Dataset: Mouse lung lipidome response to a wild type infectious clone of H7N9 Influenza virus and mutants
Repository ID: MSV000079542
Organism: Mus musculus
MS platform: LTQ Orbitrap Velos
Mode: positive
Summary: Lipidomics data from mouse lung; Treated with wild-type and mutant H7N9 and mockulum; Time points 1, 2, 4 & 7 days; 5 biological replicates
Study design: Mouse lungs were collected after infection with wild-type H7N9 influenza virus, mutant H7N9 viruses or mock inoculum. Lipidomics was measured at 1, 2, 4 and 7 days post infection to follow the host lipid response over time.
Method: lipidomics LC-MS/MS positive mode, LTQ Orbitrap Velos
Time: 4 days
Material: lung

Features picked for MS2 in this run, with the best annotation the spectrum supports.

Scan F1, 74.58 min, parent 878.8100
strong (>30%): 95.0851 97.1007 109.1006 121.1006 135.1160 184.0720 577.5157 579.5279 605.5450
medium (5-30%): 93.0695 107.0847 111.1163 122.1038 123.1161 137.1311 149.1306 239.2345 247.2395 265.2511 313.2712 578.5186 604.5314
triacylglycerol; TG 52:1; C55H104O6; [M+NH4]+.
Assigned peaks: 93.0695: C7H9+ | 95.0851: C7H11+ | 97.1007: C7H13+ | 107.0847: C8H11+ | 109.1006: C8H13+ | 111.1163: C8H15+ | 121.1006: C9H13+ | 123.1161: C9H15+ | 135.1160: C10H15+ | 137.1311: C10H17+ | 265.2511: C18H33O+ | 313.2712: C19H37O3+ | 577.5157: C37H69O4+ | 605.5450: C39H73O4+

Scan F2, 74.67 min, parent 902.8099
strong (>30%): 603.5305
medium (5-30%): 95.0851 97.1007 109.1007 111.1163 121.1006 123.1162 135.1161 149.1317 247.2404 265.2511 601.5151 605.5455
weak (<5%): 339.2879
Lipid: TG 54:3 (C57H104O6, [M+NH4]+).
Assigned peaks: 95.0851: C7H11+ | 97.1007: C7H13+ | 109.1007: C8H13+ | 111.1163: C8H15+ | 121.1006: C9H13+ | 123.1162: C9H15+ | 135.1161: C10H15+ | 149.1317: C11H17+ | 247.2404: C18H31+ | 265.2511: C18H33O+ | 339.2879: C21H39O3+ | 601.5151: C39H69O4+ | 603.5305: C39H71O4+ | 605.5455: C39H73O4+

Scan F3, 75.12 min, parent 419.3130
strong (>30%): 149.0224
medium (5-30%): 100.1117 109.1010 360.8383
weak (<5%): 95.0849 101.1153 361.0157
Likely formula C26H42O4 ([M+H]+, ion C26H43O4+). Class: Benzene and substituted derivatives. Confidence 0.97.
Assigned peaks: 95.0849: C7H11+ | 109.1010: C8H13+ | 149.0224: C8H5O3+
Candidates for C26H42O4 [M+H]+, with the chance of each: Diisononyl phthalate, CC(C)CCCCCCOC(=O)c1ccccc1C(=O)OCCCCCCC(C)C, p=30% | Octyl decyl phthalate, CCCCCCCCCCOC(=O)c1ccccc1C(=O)OCCCCCCCC, p=4% | Dinonyl phthalate, CCCCCCCCCOC(=O)c1ccccc1C(=O)OCCCCCCCCC, p=3% | none of these, p=63%

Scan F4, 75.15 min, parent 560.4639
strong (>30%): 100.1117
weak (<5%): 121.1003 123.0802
The ion is C35H62NO4+. Confidence 0.92.
Assigned peaks: 100.1117: C6H14N+ | 121.1003: C9H13+ | 123.0802: C8H11O+

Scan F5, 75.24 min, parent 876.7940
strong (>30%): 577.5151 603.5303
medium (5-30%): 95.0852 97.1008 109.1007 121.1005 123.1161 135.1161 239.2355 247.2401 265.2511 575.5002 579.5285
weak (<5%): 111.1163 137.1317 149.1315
Level 3: TG 52:2 | C55H102O6 | [M+NH4]+.
Assigned peaks: 95.0852: C7H11+ | 97.1008: C7H13+ | 109.1007: C8H13+ | 111.1163: C8H15+ | 121.1005: C9H13+ | 123.1161: C9H15+ | 135.1161: C10H15+ | 137.1317: C10H17+ | 149.1315: C11H17+ | 239.2355: C16H31O+ | 247.2401: C18H31+ | 265.2511: C18H33O+ | 575.5002: C37H67O4+ | 577.5151: C37H69O4+ | 603.5303: C39H71O4+

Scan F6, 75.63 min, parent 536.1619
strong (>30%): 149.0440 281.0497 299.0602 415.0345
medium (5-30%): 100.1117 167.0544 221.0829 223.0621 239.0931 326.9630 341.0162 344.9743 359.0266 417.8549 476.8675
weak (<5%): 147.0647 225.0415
Not annotated.

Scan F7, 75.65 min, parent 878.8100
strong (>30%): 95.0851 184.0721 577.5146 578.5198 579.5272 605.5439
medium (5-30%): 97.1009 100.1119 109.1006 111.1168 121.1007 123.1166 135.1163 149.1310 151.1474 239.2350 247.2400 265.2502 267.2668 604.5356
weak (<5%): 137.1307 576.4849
Level 4: C55H108NO6+.
Assigned peaks: 95.0851: C7H11+ | 97.1009: C7H13+ | 100.1119: C6H14N+ | 109.1006: C8H13+ | 111.1168: C8H15+ | 121.1007: C9H13+ | 123.1166: C9H15+ | 135.1163: C10H15+ | 149.1310: C11H17+ | 151.1474: C11H19+ | 184.0721: C9H12O4+• | 239.2350: C16H31O+ | 247.2400: C18H31+ | 265.2502: C18H33O+ | 267.2668: C18H35O+ | 577.5146: C37H69O4+

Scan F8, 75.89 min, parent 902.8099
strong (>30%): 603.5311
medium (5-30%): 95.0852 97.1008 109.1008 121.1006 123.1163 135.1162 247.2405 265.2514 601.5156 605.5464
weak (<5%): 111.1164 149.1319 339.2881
Level 3: TG 54:3 | C57H104O6 | [M+NH4]+.
Assigned peaks: 95.0852: C7H11+ | 97.1008: C7H13+ | 109.1008: C8H13+ | 111.1164: C8H15+ | 121.1006: C9H13+ | 123.1163: C9H15+ | 135.1162: C10H15+ | 149.1319: C11H17+ | 247.2405: C18H31+ | 265.2514: C18H33O+ | 339.2881: C21H39O3+ | 601.5156: C39H69O4+ | 603.5311: C39H71O4+ | 605.5464: C39H73O4+

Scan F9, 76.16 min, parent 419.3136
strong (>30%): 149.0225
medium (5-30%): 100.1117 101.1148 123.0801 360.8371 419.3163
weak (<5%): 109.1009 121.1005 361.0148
Likely formula C26H42O4 ([M+H]+, ion C26H43O4+). Class: Benzene and substituted derivatives. Confidence 0.96.
Assigned peaks: 109.1009: C8H13+ | 121.1005: C9H13+ | 123.0801: C8H11O+ | 149.0225: C8H5O3+ | 419.3163: C26H43O4+ (precursor)
Candidates for C26H42O4 [M+H]+, with the chance of each: Diisononyl phthalate, CC(C)CCCCCCOC(=O)c1ccccc1C(=O)OCCCCCCC(C)C, p=30% | Octyl decyl phthalate, CCCCCCCCCCOC(=O)c1ccccc1C(=O)OCCCCCCCC, p=4% | Dinonyl phthalate, CCCCCCCCCOC(=O)c1ccccc1C(=O)OCCCCCCCCC, p=3% | none of these, p=63%

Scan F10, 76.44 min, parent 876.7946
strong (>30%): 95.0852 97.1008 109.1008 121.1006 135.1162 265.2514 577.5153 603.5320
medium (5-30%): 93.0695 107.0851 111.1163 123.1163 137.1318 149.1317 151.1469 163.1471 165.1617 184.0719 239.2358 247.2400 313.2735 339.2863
Level 3: TG 52:2 | C55H102O6 | [M+NH4]+.
Assigned peaks: 93.0695: C7H9+ | 95.0852: C7H11+ | 97.1008: C7H13+ | 107.0851: C8H11+ | 109.1008: C8H13+ | 111.1163: C8H15+ | 121.1006: C9H13+ | 123.1163: C9H15+ | 135.1162: C10H15+ | 137.1318: C10H17+ | 149.1317: C11H17+ | 151.1469: C11H19+ | 163.1471: C12H19+ | 239.2358: C16H31O+ | 247.2400: C18H31+ | 265.2514: C18H33O+ | 313.2735: C19H37O3+ | 339.2863: C21H39O3+ | 577.5153: C37H69O4+ | 603.5320: C39H71O4+

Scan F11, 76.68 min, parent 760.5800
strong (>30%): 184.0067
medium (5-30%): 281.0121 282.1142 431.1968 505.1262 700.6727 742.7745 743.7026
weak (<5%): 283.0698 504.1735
The ion is C42H83NO8P+. Class: Glycerophospholipids. Confidence 0.92.

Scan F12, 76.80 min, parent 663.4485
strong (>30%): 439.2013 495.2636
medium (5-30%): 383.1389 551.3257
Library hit: Tris(2,4-di-tert-butylphenyl)phosphate; C42H63O4P; [M+H]+; CC(C)(C)c1ccc(OP(=O)(Oc2ccc(C(C)(C)C)cc2C(C)(C)C)Oc2ccc(C(C)(C)C)cc2C(C)(C)C)c(C(C)(C)C)c1. Belongs to Organic acids and derivatives / Organic phosphoric acids and derivatives.
Assigned peaks: 383.1389: C22H24O4P+ | 439.2013: C26H32O4P+ | 495.2636: C30H40O4P+ | 551.3257: C34H48O4P+

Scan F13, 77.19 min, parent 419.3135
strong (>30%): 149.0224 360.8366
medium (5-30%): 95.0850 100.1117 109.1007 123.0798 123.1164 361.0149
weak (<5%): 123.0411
Likely formula C26H42O4 ([M+H]+, ion C26H43O4+). Class: Benzene and substituted derivatives. Confidence 0.95.
Assigned peaks: 95.0850: C7H11+ | 109.1007: C8H13+ | 123.0798: C8H11O+ | 123.1164: C9H15+ | 149.0224: C8H5O3+
Candidates for C26H42O4 [M+H]+, with the chance of each: Diisononyl phthalate, CC(C)CCCCCCOC(=O)c1ccccc1C(=O)OCCCCCCC(C)C, p=30% | Octyl decyl phthalate, CCCCCCCCCCOC(=O)c1ccccc1C(=O)OCCCCCCCC, p=4% | Dinonyl phthalate, CCCCCCCCCOC(=O)c1ccccc1C(=O)OCCCCCCCCC, p=3% | none of these, p=63%

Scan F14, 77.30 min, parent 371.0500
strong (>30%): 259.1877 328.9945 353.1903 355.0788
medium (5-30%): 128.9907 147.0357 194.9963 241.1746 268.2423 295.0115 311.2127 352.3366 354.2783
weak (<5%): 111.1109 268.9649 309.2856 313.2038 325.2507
No annotation.

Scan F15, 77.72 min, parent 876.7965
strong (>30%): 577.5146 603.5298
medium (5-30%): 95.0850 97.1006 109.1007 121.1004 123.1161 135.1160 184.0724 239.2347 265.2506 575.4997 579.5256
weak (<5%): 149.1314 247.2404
Lipid: TG 52:2 (C55H102O6, [M+NH4]+).
Assigned peaks: 95.0850: C7H11+ | 97.1006: C7H13+ | 109.1007: C8H13+ | 121.1004: C9H13+ | 123.1161: C9H15+ | 135.1160: C10H15+ | 149.1314: C11H17+ | 239.2347: C16H31O+ | 247.2404: C18H31+ | 265.2506: C18H33O+ | 575.4997: C37H67O4+ | 577.5146: C37H69O4+ | 603.5298: C39H71O4+

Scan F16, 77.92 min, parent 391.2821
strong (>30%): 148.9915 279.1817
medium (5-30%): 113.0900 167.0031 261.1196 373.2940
No annotation.

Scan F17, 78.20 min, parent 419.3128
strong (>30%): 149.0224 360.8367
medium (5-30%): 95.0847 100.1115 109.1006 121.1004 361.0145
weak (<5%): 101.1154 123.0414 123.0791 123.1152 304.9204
Likely formula C26H42O4 ([M+H]+, ion C26H43O4+). Class: Benzene and substituted derivatives. Confidence 0.96.
Assigned peaks: 95.0847: C7H11+ | 109.1006: C8H13+ | 121.1004: C9H13+ | 123.0791: C8H11O+ | 149.0224: C8H5O3+
Candidates for C26H42O4 [M+H]+, with the chance of each: Diisononyl phthalate, CC(C)CCCCCCOC(=O)c1ccccc1C(=O)OCCCCCCC(C)C, p=30% | Octyl decyl phthalate, CCCCCCCCCCOC(=O)c1ccccc1C(=O)OCCCCCCCC, p=4% | Dinonyl phthalate, CCCCCCCCCOC(=O)c1ccccc1C(=O)OCCCCCCCCC, p=3% | none of these, p=63%

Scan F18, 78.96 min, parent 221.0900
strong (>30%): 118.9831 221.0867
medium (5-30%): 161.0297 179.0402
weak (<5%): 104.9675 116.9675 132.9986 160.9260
No annotation.

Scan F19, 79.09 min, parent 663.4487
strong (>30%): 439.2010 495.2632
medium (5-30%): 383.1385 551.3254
C42H63O4P, seen as [M+H]+. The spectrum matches Tris(2,4-di-tert-butylphenyl)phosphate, CC(C)(C)c1ccc(OP(=O)(Oc2ccc(C(C)(C)C)cc2C(C)(C)C)Oc2ccc(C(C)(C)C)cc2C(C)(C)C)c(C(C)(C)C)c1 (MSI level 2). Belongs to Organic phosphoric acids and derivatives.
Assigned peaks: 383.1385: C22H24O4P+ | 439.2010: C26H32O4P+ | 495.2632: C30H40O4P+ | 551.3254: C34H48O4P+

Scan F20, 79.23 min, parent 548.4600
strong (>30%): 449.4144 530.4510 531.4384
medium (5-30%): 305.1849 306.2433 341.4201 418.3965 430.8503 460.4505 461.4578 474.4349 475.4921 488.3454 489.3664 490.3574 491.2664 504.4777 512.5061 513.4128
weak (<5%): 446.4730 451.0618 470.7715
No confident match or formula.

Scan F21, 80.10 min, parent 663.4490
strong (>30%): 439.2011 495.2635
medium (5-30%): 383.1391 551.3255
Putatively Tris(2,4-di-tert-butylphenyl)phosphate (C42H63O4P, [M+H]+): CC(C)(C)c1ccc(OP(=O)(Oc2ccc(C(C)(C)C)cc2C(C)(C)C)Oc2ccc(C(C)(C)C)cc2C(C)(C)C)c(C(C)(C)C)c1. Class: Organic acids and derivatives / Organic phosphoric acids and derivatives.
Assigned peaks: 383.1391: C22H24O4P+ | 439.2011: C26H32O4P+ | 495.2635: C30H40O4P+ | 551.3255: C34H48O4P+

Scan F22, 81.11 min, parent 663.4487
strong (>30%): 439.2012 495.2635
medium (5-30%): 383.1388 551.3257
Putatively Tris(2,4-di-tert-butylphenyl)phosphate (C42H63O4P, [M+H]+): CC(C)(C)c1ccc(OP(=O)(Oc2ccc(C(C)(C)C)cc2C(C)(C)C)Oc2ccc(C(C)(C)C)cc2C(C)(C)C)c(C(C)(C)C)c1. (Organic acids and derivatives / Organic phosphoric acids and derivatives).
Assigned peaks: 383.1388: C22H24O4P+ | 439.2012: C26H32O4P+ | 495.2635: C30H40O4P+ | 551.3257: C34H48O4P+

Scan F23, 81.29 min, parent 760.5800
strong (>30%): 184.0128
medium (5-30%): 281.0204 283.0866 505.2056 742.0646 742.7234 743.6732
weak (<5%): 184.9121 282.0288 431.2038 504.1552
The ion is C42H83NO8P+. Class: Glycerophospholipids. Confidence 0.96.

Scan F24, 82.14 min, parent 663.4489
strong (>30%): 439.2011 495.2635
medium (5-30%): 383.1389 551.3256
Tris(2,4-di-tert-butylphenyl)phosphate, C42H63O4P, [M+H]+, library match (level 2). SMILES CC(C)(C)c1ccc(OP(=O)(Oc2ccc(C(C)(C)C)cc2C(C)(C)C)Oc2ccc(C(C)(C)C)cc2C(C)(C)C)c(C(C)(C)C)c1. (Organic acids and derivatives / Organic phosphoric acids and derivatives).
Assigned peaks: 383.1389: C22H24O4P+ | 439.2011: C26H32O4P+ | 495.2635: C30H40O4P+ | 551.3256: C34H48O4P+

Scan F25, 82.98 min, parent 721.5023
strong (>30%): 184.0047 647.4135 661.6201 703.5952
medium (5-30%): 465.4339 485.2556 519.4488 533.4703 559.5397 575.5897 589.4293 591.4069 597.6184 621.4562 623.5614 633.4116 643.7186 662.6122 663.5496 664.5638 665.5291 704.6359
Unassigned.
